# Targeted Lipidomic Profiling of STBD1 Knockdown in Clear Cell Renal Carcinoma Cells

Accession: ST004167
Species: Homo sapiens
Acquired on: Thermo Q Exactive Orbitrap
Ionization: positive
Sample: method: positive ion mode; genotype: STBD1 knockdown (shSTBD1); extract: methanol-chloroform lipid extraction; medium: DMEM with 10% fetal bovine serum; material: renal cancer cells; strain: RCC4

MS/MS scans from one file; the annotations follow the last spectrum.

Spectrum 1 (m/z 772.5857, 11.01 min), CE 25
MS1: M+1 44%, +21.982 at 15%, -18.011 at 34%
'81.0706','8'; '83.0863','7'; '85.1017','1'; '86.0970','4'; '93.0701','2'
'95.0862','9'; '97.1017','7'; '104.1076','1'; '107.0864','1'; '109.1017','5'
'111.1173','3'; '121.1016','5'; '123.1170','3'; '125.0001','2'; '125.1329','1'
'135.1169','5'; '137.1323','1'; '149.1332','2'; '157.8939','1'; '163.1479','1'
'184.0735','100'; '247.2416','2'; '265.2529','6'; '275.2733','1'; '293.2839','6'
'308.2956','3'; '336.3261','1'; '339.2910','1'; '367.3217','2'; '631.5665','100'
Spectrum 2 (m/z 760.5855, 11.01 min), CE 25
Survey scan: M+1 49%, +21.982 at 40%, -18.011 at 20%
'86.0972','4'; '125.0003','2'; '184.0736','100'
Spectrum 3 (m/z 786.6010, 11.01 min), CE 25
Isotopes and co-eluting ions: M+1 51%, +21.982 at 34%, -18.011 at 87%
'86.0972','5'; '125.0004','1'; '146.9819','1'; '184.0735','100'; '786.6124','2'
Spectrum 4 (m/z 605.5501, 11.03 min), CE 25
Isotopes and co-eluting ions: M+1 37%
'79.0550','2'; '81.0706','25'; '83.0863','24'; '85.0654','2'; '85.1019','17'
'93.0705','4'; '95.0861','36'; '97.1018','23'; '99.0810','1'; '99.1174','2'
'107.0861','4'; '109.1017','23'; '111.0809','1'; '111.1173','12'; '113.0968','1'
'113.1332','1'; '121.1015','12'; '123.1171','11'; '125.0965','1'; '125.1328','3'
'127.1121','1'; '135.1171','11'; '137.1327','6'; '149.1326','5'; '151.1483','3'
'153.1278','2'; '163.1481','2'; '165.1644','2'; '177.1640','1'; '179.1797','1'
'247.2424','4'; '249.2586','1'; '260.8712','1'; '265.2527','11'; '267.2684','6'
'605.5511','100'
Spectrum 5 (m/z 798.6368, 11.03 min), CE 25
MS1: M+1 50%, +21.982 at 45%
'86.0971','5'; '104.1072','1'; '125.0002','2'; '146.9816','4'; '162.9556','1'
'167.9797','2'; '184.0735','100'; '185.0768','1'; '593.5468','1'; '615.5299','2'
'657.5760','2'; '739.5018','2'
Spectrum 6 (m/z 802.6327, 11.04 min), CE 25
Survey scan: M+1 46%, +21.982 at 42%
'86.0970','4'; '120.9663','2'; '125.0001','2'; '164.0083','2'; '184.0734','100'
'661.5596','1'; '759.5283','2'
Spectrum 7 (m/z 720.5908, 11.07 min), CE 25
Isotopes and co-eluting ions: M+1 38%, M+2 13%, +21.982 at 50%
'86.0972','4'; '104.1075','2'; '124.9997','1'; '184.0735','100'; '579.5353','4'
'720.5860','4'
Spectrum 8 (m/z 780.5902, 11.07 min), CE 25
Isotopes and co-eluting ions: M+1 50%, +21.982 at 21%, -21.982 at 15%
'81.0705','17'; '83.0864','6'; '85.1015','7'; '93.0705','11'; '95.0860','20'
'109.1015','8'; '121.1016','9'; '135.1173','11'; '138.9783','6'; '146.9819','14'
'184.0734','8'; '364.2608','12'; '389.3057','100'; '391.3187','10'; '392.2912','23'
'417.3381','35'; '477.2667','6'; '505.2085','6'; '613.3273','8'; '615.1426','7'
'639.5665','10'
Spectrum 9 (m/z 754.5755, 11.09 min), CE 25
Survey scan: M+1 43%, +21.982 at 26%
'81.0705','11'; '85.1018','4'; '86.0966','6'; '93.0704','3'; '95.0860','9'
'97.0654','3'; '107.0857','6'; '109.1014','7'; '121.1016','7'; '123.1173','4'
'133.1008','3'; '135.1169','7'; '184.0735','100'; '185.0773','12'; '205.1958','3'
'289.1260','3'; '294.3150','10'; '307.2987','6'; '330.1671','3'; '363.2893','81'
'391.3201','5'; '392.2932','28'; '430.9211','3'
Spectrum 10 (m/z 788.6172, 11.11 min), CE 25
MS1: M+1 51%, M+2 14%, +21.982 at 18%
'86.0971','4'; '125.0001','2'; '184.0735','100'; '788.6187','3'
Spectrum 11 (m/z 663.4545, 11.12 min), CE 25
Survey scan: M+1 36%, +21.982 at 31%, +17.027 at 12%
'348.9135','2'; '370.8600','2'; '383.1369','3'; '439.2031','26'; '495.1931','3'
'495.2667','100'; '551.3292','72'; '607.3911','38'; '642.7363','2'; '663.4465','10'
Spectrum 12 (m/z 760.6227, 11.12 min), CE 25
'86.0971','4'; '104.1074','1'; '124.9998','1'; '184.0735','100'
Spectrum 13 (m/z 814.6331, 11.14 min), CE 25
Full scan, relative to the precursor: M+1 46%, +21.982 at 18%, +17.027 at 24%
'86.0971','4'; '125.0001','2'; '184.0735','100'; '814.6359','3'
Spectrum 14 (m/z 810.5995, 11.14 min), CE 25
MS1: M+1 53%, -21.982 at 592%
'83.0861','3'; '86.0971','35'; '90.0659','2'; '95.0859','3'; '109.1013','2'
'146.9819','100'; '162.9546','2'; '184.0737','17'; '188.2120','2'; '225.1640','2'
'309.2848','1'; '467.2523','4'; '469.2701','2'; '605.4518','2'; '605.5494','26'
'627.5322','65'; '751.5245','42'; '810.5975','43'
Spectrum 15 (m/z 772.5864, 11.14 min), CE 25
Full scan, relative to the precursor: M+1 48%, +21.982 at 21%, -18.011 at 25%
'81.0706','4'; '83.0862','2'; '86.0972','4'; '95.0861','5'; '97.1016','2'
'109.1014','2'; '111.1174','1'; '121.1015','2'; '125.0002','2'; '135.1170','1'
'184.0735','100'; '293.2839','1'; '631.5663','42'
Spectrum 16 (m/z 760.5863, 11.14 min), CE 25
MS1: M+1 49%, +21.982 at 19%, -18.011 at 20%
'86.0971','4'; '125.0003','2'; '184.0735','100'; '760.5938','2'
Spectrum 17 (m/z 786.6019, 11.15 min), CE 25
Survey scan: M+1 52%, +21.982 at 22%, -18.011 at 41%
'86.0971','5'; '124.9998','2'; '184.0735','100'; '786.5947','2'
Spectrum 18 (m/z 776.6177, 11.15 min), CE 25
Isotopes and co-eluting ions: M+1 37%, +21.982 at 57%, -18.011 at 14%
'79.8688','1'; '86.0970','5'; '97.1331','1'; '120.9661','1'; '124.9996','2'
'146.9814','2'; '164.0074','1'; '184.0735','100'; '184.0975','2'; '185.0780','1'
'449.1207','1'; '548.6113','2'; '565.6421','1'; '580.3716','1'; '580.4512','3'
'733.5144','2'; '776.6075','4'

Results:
1 (772.5857): Composition C43H83NO8P+; not identified further.
Annotated peaks: 81.0706 C6H9+; 83.0863 C6H11+; 86.0970 C5H12N+; 95.0862 C7H11+; 97.1017 C7H13+; 109.1017 C8H13+; 121.1016 C9H13+; 135.1169 C10H15+; 184.0735 C5H15NO4P+
2 (760.5855): C42H83NO8P+; most likely C42H82NO8P as [M+H]+. No structure assigned.
Annotated peaks: 184.0736 C5H15NO4P+
3 (786.6010): Composition C44H85NO8P+; not identified further.
Annotated peaks: 86.0972 C5H12N+; 184.0735 C5H15NO4P+; 786.6124 precursor
4 (605.5501): Composition C39H73O4+; not identified further. Class: Glycerolipids.
Annotated peaks: 79.0550 C6H7+; 81.0706 C6H9+; 83.0863 C6H11+; 85.0654 C5H9O+; 85.1019 C6H13+; 93.0705 C7H9+; 95.0861 C7H11+; 97.1018 C7H13+; 99.1174 C7H15+; 107.0861 C8H11+; 109.1017 C8H13+; 111.1173 C8H15+; 121.1015 C9H13+; 123.1171 C9H15+; 125.1328 C9H17+; 135.1171 C10H15+; 137.1327 C10H17+; 149.1326 C11H17+; 151.1483 C11H19+; 153.1278 C10H17O+; 163.1481 C12H19+; 165.1644 C12H21+; 247.2424 C18H31+; 605.5511 precursor
5 (798.6368): C46H89NO7P+; most likely C46H88NO7P as [M+H]+. No structure assigned. Class: Glycerophospholipids.
Annotated peaks: 86.0971 C5H12N+; 184.0735 C5H15NO4P+
6 (802.6327): PC 37:1, C45H88NO8P, [M+H]+; phosphatidylcholine by its class-specific fragments.
Annotated peaks: 86.0970 C5H12N+; 184.0734 C5H15NO4P+
7 (720.5908): [M+H]+ of PC O-32:0, C40H82NO7P (rule-based lipid annotation).
Annotated peaks: 184.0735 C5H15NO4P+; 720.5860 precursor
8 (780.5902): Composition C45H83NO7P+; not identified further.
Annotated peaks: 81.0705 C6H9+; 83.0864 C6H11+; 85.1015 C6H13+; 93.0705 C7H9+; 95.0860 C7H11+; 109.1015 C8H13+; 121.1016 C9H13+; 135.1173 C10H15+; 184.0734 C5H15NO4P+; 389.3057 C25H41O3+; 417.3381 C27H45O3+
9 (754.5755): Composition C43H81NO7P+; not identified further.
Annotated peaks: 81.0705 C6H9+; 86.0966 C5H12N+; 95.0860 C7H11+; 107.0857 C8H11+; 109.1014 C8H13+; 121.1016 C9H13+; 135.1169 C10H15+; 184.0735 C5H15NO4P+; 392.2932 C20H43NO4P+
10 (788.6172): C44H87NO8P+; most likely C44H86NO8P as [M+H]+. No structure assigned. Class: Glycerophospholipids.
Annotated peaks: 86.0971 C5H12N+; 184.0735 C5H15NO4P+; 788.6187 precursor
11 (663.4545): Neutral formula C42H63O4P ([M+H]+); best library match Tris(2,4-di-tert-butylphenyl)phosphate, SMILES CC(C)(C)c1cc(C(C)(C)C)ccc1OP(=O)(Oc1ccc(C(C)(C)C)cc1C(C)(C)C)Oc1ccc(C(C)(C)C)cc1C(C)(C)C.
Annotated peaks: 495.2667 C30H40O4P+
12 (760.6227): Lipid PC O-35:1 (C43H86NO7P, [M+H]+); chains and positions are not fixed.
Annotated peaks: 184.0735 C5H15NO4P+
13 (814.6331): C46H89NO8P+; most likely C46H88NO8P as [M+H]+. No structure assigned.
Annotated peaks: 184.0735 C5H15NO4P+; 814.6359 precursor
14 (810.5995): Lipid PC 36:1 (C44H86NO8P, [M+Na]+); chains and positions are not fixed. Another ion of the same compound would help confirm this.
Annotated peaks: 86.0971 C5H12N+; 146.9819 C2H5NaO4P+; 605.5494 C37H74NaO4+; 810.5975 precursor
15 (772.5864): Composition C43H83NO8P+; not identified further.
Annotated peaks: 95.0861 C7H11+; 184.0735 C5H15NO4P+
16 (760.5863): C42H83NO8P+; most likely C42H82NO8P as [M+H]+. No structure assigned.
Annotated peaks: 184.0735 C5H15NO4P+; 760.5938 precursor
17 (786.6019): Composition C44H85NO8P+; not identified further. Class: Glycerophospholipids.
Annotated peaks: 86.0971 C5H12N+; 184.0735 C5H15NO4P+
18 (776.6177): Lipid PC 35:0 (C43H86NO8P, [M+H]+); chains and positions are not fixed.
Annotated peaks: 86.0970 C5H12N+; 184.0735 C5H15NO4P+
